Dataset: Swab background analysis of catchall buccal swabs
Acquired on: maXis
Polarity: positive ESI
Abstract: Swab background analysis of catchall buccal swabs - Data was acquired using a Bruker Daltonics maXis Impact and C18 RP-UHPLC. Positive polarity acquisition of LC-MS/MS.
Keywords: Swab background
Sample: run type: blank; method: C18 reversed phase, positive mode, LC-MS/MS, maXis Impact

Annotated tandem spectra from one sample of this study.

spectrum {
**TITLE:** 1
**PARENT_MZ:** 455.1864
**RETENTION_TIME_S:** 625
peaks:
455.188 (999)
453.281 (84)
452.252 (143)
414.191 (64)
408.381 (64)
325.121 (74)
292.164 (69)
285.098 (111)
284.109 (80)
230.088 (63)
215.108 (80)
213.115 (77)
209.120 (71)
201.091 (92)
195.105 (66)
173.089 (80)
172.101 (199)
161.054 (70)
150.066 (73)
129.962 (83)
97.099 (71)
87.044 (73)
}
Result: Unknown.

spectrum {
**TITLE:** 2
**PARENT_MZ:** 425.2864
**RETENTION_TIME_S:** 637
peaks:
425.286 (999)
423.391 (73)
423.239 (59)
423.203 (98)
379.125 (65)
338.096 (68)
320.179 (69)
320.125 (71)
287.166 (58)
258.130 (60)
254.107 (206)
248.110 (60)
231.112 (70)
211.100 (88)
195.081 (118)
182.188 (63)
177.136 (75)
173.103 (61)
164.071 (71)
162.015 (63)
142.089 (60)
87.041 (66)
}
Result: No annotation.

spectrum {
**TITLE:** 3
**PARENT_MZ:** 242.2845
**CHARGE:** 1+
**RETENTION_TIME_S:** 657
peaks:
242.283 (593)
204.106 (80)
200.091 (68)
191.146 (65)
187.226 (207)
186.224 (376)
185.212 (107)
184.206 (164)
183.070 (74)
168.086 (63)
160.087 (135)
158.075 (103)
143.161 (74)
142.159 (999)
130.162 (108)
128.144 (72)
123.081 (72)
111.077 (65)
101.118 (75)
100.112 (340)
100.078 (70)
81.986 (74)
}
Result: Ion formula C16H36N+; adduct and structure open. Class: Organonitrogen compounds.
Assigned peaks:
- 100.112 = C6H14N+ (loss of C10H22)
- 128.144 = C8H18N+ (loss of C8H18)
- 142.159 = C9H20N+ (loss of C7H16)
- 184.206 = C12H26N+ (loss of C4H10)
- 186.224 = C12H28N+ (loss of C4H8)
- 242.283 = precursor

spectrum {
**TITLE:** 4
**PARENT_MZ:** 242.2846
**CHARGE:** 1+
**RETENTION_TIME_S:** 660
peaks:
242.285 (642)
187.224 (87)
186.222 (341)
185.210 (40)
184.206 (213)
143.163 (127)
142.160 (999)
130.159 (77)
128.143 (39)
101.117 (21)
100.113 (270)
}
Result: Tetrabutylammonium, CCCC[N+](CCCC)(CCCC)CCCC or a close isomer (C16H36N, [M]+). Class: Organonitrogen compounds.
Candidates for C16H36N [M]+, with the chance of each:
- Tetrabutylammonium, CCCC[N+](CCCC)(CCCC)CCCC: 48%
- not listed: 52%
Assigned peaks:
- 100.113 = C6H14N+ (loss of C10H22)
- 130.159 = C8H20N+ (loss of C8H16)
- 142.160 = C9H20N+ (loss of C7H16)
- 184.206 = C12H26N+ (loss of C4H10)
- 186.222 = C12H28N+ (loss of C4H8)
- 242.285 = precursor
